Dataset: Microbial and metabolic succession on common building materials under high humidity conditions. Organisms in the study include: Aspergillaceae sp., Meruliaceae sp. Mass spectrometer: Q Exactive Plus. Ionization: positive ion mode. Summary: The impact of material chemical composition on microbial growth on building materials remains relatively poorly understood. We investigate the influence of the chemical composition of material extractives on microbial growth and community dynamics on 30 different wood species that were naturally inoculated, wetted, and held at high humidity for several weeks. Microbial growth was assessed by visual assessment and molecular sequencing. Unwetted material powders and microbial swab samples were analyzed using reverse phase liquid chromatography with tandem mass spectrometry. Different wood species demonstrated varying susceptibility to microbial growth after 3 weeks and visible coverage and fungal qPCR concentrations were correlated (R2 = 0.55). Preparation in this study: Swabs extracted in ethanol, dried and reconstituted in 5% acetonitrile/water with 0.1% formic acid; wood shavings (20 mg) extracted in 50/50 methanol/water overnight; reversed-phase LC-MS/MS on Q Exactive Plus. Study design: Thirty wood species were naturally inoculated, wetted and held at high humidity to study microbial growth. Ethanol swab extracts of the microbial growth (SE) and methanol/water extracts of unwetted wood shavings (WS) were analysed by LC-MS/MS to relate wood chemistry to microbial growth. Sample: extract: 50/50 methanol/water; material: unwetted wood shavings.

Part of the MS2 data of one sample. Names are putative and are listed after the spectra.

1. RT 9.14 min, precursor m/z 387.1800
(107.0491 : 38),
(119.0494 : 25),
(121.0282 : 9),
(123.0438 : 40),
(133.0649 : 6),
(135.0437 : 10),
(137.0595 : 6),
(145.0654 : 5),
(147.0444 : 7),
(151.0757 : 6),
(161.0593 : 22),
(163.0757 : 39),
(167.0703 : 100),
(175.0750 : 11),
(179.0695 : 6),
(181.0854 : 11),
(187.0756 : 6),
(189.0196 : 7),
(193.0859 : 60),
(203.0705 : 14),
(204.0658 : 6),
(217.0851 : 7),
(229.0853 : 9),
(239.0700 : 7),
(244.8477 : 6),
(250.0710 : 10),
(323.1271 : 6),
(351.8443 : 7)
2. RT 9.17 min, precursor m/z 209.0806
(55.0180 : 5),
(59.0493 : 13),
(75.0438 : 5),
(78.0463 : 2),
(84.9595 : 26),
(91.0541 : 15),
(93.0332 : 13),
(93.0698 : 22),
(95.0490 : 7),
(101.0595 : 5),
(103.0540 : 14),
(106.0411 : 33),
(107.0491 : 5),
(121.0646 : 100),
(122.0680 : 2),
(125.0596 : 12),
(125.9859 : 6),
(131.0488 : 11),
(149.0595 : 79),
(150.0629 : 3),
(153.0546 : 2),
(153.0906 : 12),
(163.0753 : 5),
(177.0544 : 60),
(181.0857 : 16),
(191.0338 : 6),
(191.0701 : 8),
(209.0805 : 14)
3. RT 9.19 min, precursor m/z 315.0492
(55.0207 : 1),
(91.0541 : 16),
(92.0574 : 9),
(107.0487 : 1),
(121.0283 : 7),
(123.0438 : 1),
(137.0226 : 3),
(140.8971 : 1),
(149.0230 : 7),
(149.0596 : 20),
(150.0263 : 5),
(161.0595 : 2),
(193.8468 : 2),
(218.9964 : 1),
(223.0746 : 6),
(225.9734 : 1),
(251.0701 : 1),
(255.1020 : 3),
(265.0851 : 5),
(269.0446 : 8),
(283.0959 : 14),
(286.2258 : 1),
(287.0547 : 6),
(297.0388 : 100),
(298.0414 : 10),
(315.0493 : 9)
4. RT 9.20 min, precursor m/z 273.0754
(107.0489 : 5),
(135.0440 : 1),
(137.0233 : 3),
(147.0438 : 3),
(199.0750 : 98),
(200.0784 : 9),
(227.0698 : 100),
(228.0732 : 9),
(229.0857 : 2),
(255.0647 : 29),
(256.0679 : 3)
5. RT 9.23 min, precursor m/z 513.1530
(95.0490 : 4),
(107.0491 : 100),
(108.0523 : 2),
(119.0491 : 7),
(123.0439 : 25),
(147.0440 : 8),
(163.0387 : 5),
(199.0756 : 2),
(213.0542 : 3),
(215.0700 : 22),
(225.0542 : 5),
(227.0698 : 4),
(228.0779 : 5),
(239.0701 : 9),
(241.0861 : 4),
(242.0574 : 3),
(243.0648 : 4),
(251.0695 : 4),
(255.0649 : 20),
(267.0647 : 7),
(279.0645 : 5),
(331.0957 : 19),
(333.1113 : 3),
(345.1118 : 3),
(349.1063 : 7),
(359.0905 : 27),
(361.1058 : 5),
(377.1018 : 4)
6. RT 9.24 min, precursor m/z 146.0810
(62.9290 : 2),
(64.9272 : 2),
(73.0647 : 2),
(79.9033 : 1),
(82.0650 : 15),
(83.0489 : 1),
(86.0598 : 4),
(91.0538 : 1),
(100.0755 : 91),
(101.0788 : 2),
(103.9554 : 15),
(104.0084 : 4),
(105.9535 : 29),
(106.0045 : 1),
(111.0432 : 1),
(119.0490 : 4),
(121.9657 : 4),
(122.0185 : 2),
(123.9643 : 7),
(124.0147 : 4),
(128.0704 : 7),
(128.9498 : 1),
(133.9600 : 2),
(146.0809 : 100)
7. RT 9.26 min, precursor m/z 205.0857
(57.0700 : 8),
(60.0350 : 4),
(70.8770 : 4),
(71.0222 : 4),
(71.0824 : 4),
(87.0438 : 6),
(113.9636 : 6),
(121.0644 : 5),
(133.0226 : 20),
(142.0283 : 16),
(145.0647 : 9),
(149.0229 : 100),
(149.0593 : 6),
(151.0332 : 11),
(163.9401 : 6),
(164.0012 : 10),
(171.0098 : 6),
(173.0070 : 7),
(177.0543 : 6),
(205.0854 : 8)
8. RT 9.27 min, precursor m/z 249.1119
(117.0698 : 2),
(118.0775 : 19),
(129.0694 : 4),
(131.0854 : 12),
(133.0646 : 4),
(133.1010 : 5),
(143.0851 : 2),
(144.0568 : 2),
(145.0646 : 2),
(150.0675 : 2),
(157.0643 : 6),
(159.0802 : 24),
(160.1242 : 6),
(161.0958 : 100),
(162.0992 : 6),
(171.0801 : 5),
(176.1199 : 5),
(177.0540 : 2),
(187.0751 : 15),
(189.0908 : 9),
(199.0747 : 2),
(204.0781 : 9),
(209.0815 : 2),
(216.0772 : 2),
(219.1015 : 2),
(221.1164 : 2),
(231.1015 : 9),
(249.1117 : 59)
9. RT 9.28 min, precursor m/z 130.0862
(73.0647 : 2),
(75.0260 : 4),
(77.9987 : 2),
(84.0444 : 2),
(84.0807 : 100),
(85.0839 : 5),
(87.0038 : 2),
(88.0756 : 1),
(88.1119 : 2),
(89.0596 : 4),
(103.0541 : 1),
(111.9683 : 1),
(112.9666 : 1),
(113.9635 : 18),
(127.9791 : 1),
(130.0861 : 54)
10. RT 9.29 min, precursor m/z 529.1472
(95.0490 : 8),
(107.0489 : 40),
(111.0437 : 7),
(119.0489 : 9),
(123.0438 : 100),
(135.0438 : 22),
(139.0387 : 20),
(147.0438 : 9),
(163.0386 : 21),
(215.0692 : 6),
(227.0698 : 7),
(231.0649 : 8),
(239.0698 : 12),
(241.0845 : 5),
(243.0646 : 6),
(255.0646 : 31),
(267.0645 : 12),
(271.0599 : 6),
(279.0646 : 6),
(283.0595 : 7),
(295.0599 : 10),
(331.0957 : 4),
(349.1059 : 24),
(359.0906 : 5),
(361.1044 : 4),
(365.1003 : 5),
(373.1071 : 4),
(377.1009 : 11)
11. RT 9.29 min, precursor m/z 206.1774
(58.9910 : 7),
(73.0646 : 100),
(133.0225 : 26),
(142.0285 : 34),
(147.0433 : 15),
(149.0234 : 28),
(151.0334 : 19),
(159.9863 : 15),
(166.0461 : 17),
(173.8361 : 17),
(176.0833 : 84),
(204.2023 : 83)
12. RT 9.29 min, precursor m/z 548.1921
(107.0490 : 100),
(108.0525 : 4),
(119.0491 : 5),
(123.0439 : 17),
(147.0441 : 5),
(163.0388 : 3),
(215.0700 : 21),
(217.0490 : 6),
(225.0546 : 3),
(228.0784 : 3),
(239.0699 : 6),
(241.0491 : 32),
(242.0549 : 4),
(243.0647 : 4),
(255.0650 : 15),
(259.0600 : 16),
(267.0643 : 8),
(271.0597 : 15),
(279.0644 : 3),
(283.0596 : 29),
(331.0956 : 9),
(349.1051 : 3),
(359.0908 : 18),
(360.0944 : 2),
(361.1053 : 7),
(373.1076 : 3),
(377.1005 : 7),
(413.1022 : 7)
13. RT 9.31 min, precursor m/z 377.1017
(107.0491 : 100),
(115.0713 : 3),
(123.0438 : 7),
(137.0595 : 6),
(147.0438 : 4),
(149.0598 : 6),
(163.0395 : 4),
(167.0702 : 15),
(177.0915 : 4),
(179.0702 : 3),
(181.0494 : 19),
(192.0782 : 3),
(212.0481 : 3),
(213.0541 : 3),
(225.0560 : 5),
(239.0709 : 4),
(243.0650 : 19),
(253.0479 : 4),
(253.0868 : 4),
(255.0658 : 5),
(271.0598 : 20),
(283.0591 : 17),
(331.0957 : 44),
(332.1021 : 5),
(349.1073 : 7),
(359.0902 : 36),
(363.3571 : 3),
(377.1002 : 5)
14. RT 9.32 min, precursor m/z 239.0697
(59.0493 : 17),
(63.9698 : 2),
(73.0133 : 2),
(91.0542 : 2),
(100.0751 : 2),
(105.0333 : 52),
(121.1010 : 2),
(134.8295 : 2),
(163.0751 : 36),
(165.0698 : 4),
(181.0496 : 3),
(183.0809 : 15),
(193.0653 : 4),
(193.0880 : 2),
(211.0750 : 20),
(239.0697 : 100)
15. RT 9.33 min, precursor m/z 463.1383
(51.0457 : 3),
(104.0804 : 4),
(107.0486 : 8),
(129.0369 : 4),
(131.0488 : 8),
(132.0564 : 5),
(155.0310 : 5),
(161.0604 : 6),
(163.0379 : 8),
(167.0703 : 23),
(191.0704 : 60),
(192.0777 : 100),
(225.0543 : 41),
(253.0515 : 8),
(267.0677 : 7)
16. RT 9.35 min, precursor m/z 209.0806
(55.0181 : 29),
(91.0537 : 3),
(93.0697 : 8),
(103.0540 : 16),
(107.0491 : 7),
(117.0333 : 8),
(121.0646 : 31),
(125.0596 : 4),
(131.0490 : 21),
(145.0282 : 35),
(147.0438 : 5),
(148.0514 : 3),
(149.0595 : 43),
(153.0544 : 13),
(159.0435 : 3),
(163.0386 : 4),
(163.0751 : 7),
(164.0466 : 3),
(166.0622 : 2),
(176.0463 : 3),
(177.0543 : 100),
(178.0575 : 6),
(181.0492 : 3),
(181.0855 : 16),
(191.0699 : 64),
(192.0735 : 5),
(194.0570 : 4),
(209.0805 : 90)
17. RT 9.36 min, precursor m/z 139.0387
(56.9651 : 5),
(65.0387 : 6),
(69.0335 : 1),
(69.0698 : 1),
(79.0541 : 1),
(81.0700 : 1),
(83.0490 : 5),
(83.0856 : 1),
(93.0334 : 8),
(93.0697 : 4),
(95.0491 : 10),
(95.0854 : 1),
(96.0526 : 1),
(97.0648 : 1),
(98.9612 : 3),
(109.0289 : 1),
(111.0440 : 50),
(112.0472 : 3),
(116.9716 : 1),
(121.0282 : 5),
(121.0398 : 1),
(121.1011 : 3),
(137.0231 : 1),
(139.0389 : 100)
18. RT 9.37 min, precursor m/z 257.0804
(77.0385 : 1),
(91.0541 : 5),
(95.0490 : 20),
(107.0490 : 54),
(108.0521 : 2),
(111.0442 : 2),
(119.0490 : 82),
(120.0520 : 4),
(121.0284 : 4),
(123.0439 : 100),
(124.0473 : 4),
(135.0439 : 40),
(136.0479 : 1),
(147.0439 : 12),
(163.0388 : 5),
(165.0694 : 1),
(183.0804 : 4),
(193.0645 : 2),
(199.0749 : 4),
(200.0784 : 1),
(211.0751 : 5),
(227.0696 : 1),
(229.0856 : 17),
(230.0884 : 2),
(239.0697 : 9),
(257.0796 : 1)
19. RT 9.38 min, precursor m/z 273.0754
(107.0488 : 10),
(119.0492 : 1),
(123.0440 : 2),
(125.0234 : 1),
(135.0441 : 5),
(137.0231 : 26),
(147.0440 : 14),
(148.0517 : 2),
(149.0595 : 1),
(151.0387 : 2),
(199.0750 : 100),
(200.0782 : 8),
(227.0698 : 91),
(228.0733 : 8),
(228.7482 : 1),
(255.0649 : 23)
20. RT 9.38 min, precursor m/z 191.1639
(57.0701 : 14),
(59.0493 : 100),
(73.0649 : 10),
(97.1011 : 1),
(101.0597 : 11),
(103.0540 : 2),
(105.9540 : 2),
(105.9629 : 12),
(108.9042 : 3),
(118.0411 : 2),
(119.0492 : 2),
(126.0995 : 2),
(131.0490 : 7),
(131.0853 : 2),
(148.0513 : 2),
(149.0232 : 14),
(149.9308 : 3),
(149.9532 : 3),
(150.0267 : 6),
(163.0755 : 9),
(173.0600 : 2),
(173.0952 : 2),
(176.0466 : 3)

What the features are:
1 (387.1800): The ion is C22H27O6+. Estimated probability 0.98.
Fragment ions: 323.1271 C20H19O4+ (loss of C2H8O2); 239.0700 C15H11O3+; 229.0853 C14H13O3+; 217.0851 C13H13O3+; 203.0705 C12H11O3+; 193.0859 C11H13O3+; 187.0756 C12H11O2+; 181.0854 C10H13O3+; 179.0695 C10H11O3+; 175.0750 C11H11O2+; 167.0703 C9H11O3+; 163.0757 C10H11O2+; 161.0593 C10H9O2+; 151.0757 C9H11O2+; 147.0444 C9H7O2+; 145.0654 C10H9O+; 137.0595 C8H9O2+; 135.0437 C8H7O2+; 133.0649 C9H9O+; 123.0438 C7H7O2+; 121.0282 C7H5O2+; 119.0494 C8H7O+; 107.0491 C7H7O+
2 (209.0806): The ion is C11H13O4+. Estimated probability 1.00.
Fragment ions: 209.0805 C11H13O4+ (precursor); 191.0701 C11H11O3+ (loss of H2O); 181.0857 C10H13O3+ (loss of CO); 177.0544 C10H9O3+ (loss of CH4O); 163.0753 C10H11O2+ (loss of CH2O2); 153.0906 C9H13O2+ (loss of C2O2); 149.0595 C9H9O2+ (loss of C2H4O2); 131.0488 C9H7O+ (loss of C2H6O3); 125.0596 C7H9O2+ (loss of C4H4O2); 121.0646 C8H9O+ (loss of C3H4O3); 107.0491 C7H7O+; 106.0411 C7H6O+•; 103.0540 C8H7+; 101.0595 C5H9O2+; 95.0490 C6H7O+; 93.0698 C7H9+; 93.0332 C6H5O+; 91.0541 C7H7+; 75.0438 C3H7O2+; 59.0493 C3H7O+; 55.0180 C3H3O+
3 (315.0492): C16H11O7+; most likely C16H10O7 as [M+H]+. No structure assigned. Estimated probability 0.88.
Fragment ions: 315.0493 C16H11O7+ (precursor); 297.0388 C16H9O6+ (loss of H2O); 287.0547 C15H11O6+ (loss of CO); 269.0446 C15H9O5+ (loss of CH2O2); 149.0230 C8H5O3+; 121.0283 C7H5O2+
4 (273.0754): C15H13O5+; most likely C15H12O5 as [M+H]+. No structure assigned. Estimated probability 1.00.
Structure candidates for C15H12O5 [M+H]+, most likely first: Garbanzol, O=C1c2ccc(O)cc2OC(c2ccc(O)cc2)C1O, p=0.48; 2,7,4'-trihydroxyisoflavanone, O=C1c2ccc(O)cc2OC(O)C1c1ccc(O)cc1, p=0.04; something else, p=0.48
Fragment ions: 255.0647 C15H11O4+ (loss of H2O); 227.0698 C14H11O3+ (loss of CH2O2); 199.0750 C13H11O2+ (loss of C2H2O3); 107.0489 C7H7O+
5 (513.1530): C30H25O8+; most likely C30H24O8 as [M+H]+. No structure assigned. Estimated probability 0.94.
Fragment ions: 361.1058 C22H17O5+; 359.0905 C22H15O5+; 349.1063 C21H17O5+; 331.0957 C21H15O4+; 279.0645 C17H11O4+; 267.0647 C16H11O4+; 255.0649 C15H11O4+; 251.0695 C16H11O3+; 243.0648 C14H11O4+; 239.0701 C15H11O3+; 227.0698 C14H11O3+; 225.0542 C14H9O3+; 215.0700 C13H11O3+; 163.0387 C9H7O3+; 147.0440 C9H7O2+; 123.0439 C7H7O2+; 119.0491 C8H7O+; 107.0491 C7H7O+; 95.0490 C6H7O+
6 (146.0810): C6H12NO3+; most likely C6H11NO3 as [M+H]+. No structure assigned. Likely class: Carboxylic acids and derivatives.
Structure candidates for C6H11NO3 [M+H]+, most likely first: CN1CC(O)CC1C(=O)O, p=0.06; O=C(O)C1CCC(O)CN1, p=0.06; O=C(O)C1CC(O)CCN1, p=0.03; something else, p=0.85
Fragment ions: 146.0809 C6H12NO3+ (precursor); 128.0704 C6H10NO2+ (loss of H2O); 100.0755 C5H10NO+ (loss of CH2O2); 86.0598 C4H8NO+ (loss of C2H4O2); 82.0650 C5H8N+ (loss of CH2O2 + H2O)
7 (205.0857): The ion is C12H13O3+.
Structure candidates for C12H14O4 [M+H-H2O]+, most likely first: Diethyl phthalate, CCOC(=O)c1ccccc1C(=O)OCC, p=0.30; Monobutyl phthalate, CCCCOC(=O)c1ccccc1C(=O)O, p=0.06; something else, p=0.64
Fragment ions: 205.0854 C12H13O3+ (precursor); 177.0543 C10H9O3+ (loss of C2H4); 149.0593 C9H9O2+ (loss of C3H4O); 149.0229 C8H5O3+ (loss of C4H8); 145.0647 C10H9O+ (loss of C2H4O2); 121.0644 C8H9O+ (loss of C4H4O2); 87.0438 C4H7O2+; 57.0700 C4H9+
8 (249.1119): The ion is C14H17O4+. Estimated probability 0.99.
Fragment ions: 249.1117 C14H17O4+ (precursor); 231.1015 C14H15O3+ (loss of H2O); 189.0908 C12H13O2+ (loss of C2H4O2); 187.0751 C12H11O2+ (loss of C2H6O2); 171.0801 C12H11O+ (loss of C2H6O3); 161.0958 C11H13O+ (loss of C3H4O3); 159.0802 C11H11O+ (loss of C3H6O3); 157.0643 C11H9O+ (loss of C3H8O3); 133.1010 C10H13+; 131.0854 C10H11+; 129.0694 C10H9+; 118.0775 C9H10+•
9 (130.0862): C6H12NO2+; most likely C6H11NO2 as [M+H]+. No structure assigned. Estimated probability 0.95.
Fragment ions: 130.0861 C6H12NO2+ (precursor); 89.0596 C4H9O2+ (loss of C2H3N); 84.0807 C5H10N+ (loss of CH2O2)
10 (529.1472): C30H25O9+; most likely C30H24O9 as [M+H]+. No structure assigned.
Fragment ions: 377.1009 C22H17O6+; 365.1003 C21H17O6+; 359.0906 C22H15O5+; 349.1059 C21H17O5+; 331.0957 C21H15O4+; 295.0599 C17H11O5+; 283.0595 C16H11O5+; 279.0646 C17H11O4+; 271.0599 C15H11O5+; 267.0645 C16H11O4+; 255.0646 C15H11O4+; 243.0646 C14H11O4+; 239.0698 C15H11O3+; 231.0649 C13H11O4+; 227.0698 C14H11O3+; 215.0692 C13H11O3+; 163.0386 C9H7O3+; 147.0438 C9H7O2+; 139.0387 C7H7O3+; 135.0438 C8H7O2+; 123.0438 C7H7O2+; 119.0489 C8H7O+; 111.0437 C6H7O2+; 107.0489 C7H7O+; 95.0490 C6H7O+
11 (206.1774): No confident match or formula.
12 (548.1921): C30H30NO9+; most likely C30H26O9 as [M+NH4]+. No structure assigned. Estimated probability 0.97.
Fragment ions: 413.1022 C25H17O6+; 377.1005 C22H17O6+; 361.1053 C22H17O5+; 359.0908 C22H15O5+; 331.0956 C21H15O4+; 283.0596 C16H11O5+; 271.0597 C15H11O5+; 267.0643 C16H11O4+; 259.0600 C14H11O5+; 255.0650 C15H11O4+; 243.0647 C14H11O4+; 241.0491 C14H9O4+; 239.0699 C15H11O3+; 217.0490 C12H9O4+; 215.0700 C13H11O3+; 147.0441 C9H7O2+; 123.0439 C7H7O2+; 119.0491 C8H7O+; 107.0490 C7H7O+
13 (377.1017): The ion is C22H17O6+.
Fragment ions: 377.1002 C22H17O6+ (precursor); 359.0902 C22H15O5+ (loss of H2O); 349.1073 C21H17O5+ (loss of CO); 331.0957 C21H15O4+ (loss of CH2O2); 283.0591 C16H11O5+ (loss of C6H6O); 271.0598 C15H11O5+; 255.0658 C15H11O4+; 243.0650 C14H11O4+; 181.0494 C9H9O4+; 149.0598 C9H9O2+; 147.0438 C9H7O2+; 137.0595 C8H9O2+; 123.0438 C7H7O2+; 107.0491 C7H7O+
14 (239.0697): The ion is C15H11O3+.
Fragment ions: 239.0697 C15H11O3+ (precursor); 211.0750 C14H11O2+ (loss of CO); 193.0653 C14H9O+ (loss of CH2O2); 183.0809 C13H11O+ (loss of C2O2); 165.0698 C13H9+ (loss of C2H2O3); 105.0333 C7H5O+; 91.0542 C7H7+
15 (463.1383): The ion is C26H23O8+. Estimated probability 0.93.
Fragment ions: 225.0543 C14H9O3+; 192.0777 C11H12O3+•; 191.0704 C11H11O3+; 167.0703 C9H11O3+; 163.0379 C9H7O3+; 161.0604 C10H9O2+; 131.0488 C9H7O+; 107.0486 C7H7O+
16 (209.0806): Putatively Sinapaldehyde (C11H12O4, [M+H]+): COc1cc(C=CC=O)cc(OC)c1O. Class: Benzenoids / Phenols.
Fragment ions: 209.0805 C11H13O4+ (precursor); 191.0699 C11H11O3+ (loss of H2O); 177.0543 C10H9O3+ feruloyl acylium; 153.0544 C8H9O3+ (*c1cc(OC)c(O)c(OC)c1); 149.0595 C9H9O2+ (loss of C2H4O2); 147.0438 C9H7O2+ coumaroyl acylium; 145.0282 C9H5O2+ (loss of C2H8O2); 131.0490 C9H7O+ (loss of C2H6O3); 121.0646 C8H9O+ (loss of C3H4O3); 117.0333 C8H5O+ (loss of C3H8O3); 107.0491 C7H7O+; 103.0540 C8H7+; 93.0697 C7H9+; 91.0537 C7H7+ benzyl/tropylium; 55.0181 C3H3O+
17 (139.0387): The ion is C7H7O3+. May be an in-source fragment.
Fragment ions: 139.0389 C7H7O3+ (precursor); 121.0282 C7H5O2+ (loss of H2O); 111.0440 C6H7O2+ (loss of CO); 95.0491 C6H7O+ (loss of CO2); 93.0334 C6H5O+ (loss of CH2O2); 83.0490 C5H7O+ (loss of C2O2); 65.0387 C5H5+ (loss of C2H2O3)
18 (257.0804): The ion is C15H13O4+. May be an in-source fragment.
Fragment ions: 257.0796 C15H13O4+ (precursor); 239.0697 C15H11O3+ (loss of H2O); 229.0856 C14H13O3+ (loss of CO); 211.0751 C14H11O2+ (loss of CH2O2); 163.0388 C9H7O3+ (loss of C6H6O); 147.0439 C9H7O2+; 135.0439 C8H7O2+; 123.0439 C7H7O2+; 119.0490 C8H7O+; 107.0490 C7H7O+; 95.0490 C6H7O+; 91.0541 C7H7+
19 (273.0754): Level 3: related to the [M+H]+ ion of Dihydrorobinetin, O=C1c2ccc(O)cc2OC(c2cc(O)c(O)c(O)c2)C1O, with -O2 (-31.9898 Da). Formula C15H12O5, [M+H]+. Suggests two oxygens fewer. The formula is firmer than the structure.
Fragment ions: 255.0649 C15H11O4+ (loss of H2O); 227.0698 C14H11O3+ (loss of CH2O2); 199.0750 C13H11O2+ (loss of C2H2O3); 151.0387 C8H7O3+; 147.0440 C9H7O2+; 137.0231 C7H5O3+; 135.0441 C8H7O2+; 125.0234 C6H5O3+; 123.0440 C7H7O2+; 119.0492 C8H7O+; 107.0488 C7H7O+
20 (191.1639): C10H23O3+; most likely C10H22O3 as [M+H]+. No structure assigned. Likely class: Organooxygen compounds. Estimated probability 0.94.
Structure candidates for C10H22O3 [M+H]+, most likely first: 1-(1-butoxypropan-2-yloxy)propan-2-ol, CCCCOCC(C)OCC(C)O, p=0.17; 3-(3-butoxypropoxy)propan-1-ol, CCCCOCCCOCCCO (in silico), p=0.03; something else, p=0.80
Fragment ions: 101.0597 C5H9O2+ (loss of C5H14O); 73.0649 C4H9O+; 59.0493 C3H7O+; 57.0701 C4H9+
